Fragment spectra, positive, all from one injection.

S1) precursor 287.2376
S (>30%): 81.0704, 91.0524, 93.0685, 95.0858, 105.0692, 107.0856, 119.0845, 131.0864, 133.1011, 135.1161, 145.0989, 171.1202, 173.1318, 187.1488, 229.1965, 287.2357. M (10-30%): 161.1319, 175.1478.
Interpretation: Main product ions: 229.1965 C17H25+, 131.0864 C10H11+, 119.0845 C9H11+, 105.0692 C8H9+. Ion formula C20H31O+; adduct and structure open. Eluted at 174 s.
Structure candidates for C20H32O2 [M+H-H2O]+, most likely first: mestanolone, CC12CCC(=O)CC1CCC1C2CCC2(C)C1CCC2(C)O: 0.17; Stemodinone, CC1(C)CC(=O)CC2(C)C1CCC1CC3CC12CCC3(C)O: 0.04; something else: 0.79

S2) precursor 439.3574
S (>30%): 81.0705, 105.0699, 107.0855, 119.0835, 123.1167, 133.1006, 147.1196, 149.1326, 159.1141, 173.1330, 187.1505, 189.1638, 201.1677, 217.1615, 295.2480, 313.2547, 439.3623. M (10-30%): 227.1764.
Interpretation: Assigned ions: 313.2547 C22H33O+, 189.1638 C14H21+, 133.1006 C10H13+, 107.0855 C8H11+. Ion formula C30H47O2+; adduct and structure open. Eluted at 188 s.

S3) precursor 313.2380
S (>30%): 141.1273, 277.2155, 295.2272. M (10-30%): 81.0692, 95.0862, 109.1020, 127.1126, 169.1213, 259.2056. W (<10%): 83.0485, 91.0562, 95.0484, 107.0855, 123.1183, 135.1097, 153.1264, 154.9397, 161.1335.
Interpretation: Assigned ions: 295.2272 C18H31O3+, 277.2155 C18H29O2+, 141.1273 C9H17O+. Ion formula C18H33O4+; adduct and structure open. Eluted at 189 s.

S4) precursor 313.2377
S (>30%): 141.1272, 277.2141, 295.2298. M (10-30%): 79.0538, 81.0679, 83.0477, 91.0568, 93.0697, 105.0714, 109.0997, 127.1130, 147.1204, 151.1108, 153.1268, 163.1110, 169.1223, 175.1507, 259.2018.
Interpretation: Peaks explained: 295.2298 C18H31O3+, 141.1272 C9H17O+. Ion formula C18H33O4+; adduct and structure open. Eluted at 191 s.

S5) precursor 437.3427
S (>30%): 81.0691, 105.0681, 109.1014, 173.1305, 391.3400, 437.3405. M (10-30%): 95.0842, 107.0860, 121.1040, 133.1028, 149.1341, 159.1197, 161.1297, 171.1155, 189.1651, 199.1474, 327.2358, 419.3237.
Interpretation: Fragments: 391.3400 C29H43+, 149.1341 C11H17+, 109.1014 C8H13+, 81.0691 C6H9+. Ion formula C30H45O2+; adduct and structure open. Eluted at 206 s.

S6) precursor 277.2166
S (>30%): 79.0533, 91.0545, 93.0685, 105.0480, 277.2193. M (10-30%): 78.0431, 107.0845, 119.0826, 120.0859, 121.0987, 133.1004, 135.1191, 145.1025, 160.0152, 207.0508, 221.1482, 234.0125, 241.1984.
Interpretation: Fragments: 91.0545 C7H7+, 79.0533 C6H7+. Ion formula C18H29O2+; adduct and structure open. Eluted at 218 s.

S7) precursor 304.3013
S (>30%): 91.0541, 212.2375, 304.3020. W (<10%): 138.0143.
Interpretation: [M]+ of C21H38N: Benzododecinium, CCCCCCCCCCCC[N+](C)(C)Cc1ccccc1, or an isomer much like it. Class: Benzene and substituted derivatives. Eluted at 222 s.
Structure candidates for C21H38N [M]+, most likely first: Benzododecinium, CCCCCCCCCCCC[N+](C)(C)Cc1ccccc1: 0.47; something else: 0.53

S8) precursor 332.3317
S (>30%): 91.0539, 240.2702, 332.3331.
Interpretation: Assigned ions: 240.2702 C16H34N+, 91.0539 C7H7+. [M]+ of C23H42N: Benzyl-dimethyl-tetradecylammonium, CCCCCCCCCCCCCC[N+](C)(C)Cc1ccccc1, or an isomer much like it. Class: Benzene and substituted derivatives. Eluted at 239 s.
Structure candidates, most likely first: Benzyl-dimethyl-tetradecylammonium, CCCCCCCCCCCCCC[N+](C)(C)Cc1ccccc1 as [M]+: 0.39; Piptamine(antibiotic), CCCCCCCCCCCCCCCN(C)Cc1ccccc1 as [M+H]+: 0.05; N-benzylhexadecan-1-amine, CCCCCCCCCCCCCCCCNCc1ccccc1 as [M+H]+: 0.03; something else: 0.53

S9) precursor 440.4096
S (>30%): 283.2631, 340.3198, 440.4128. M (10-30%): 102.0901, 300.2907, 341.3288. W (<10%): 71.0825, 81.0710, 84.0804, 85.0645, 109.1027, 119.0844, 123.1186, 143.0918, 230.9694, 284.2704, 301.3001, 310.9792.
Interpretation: Fragment formulas: 340.3198 C21H42NO2+, 300.2907 C18H38NO2+, 283.2631 C18H35O2+, 102.0901 C5H12NO+. C27H54NO3+; most likely C27H53NO3 as [M+H]+. No structure assigned. Eluted at 244 s.
Structure candidates for C27H53NO3 [M+H]+, most likely first: CCCCCCCCCCCCCCCC(=O)OCCN1C(C)(C)CC(O)CC1(C)C (in silico): 0.20; something else: 0.80

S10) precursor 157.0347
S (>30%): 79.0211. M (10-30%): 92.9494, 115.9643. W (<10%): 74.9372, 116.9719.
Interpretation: Ion formula C4H13O2S2+; adduct and structure open. Eluted at 364 s.

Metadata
Instrument: Maxis II HD Bruker q-TOF
Preparation in this study: Pooled natural product standards from 96-well plates; single LC method for both polarities; Maxis II HD Bruker q-TOF, positive ESI, data-dependent MS/MS.
Run details: run type: standard
Data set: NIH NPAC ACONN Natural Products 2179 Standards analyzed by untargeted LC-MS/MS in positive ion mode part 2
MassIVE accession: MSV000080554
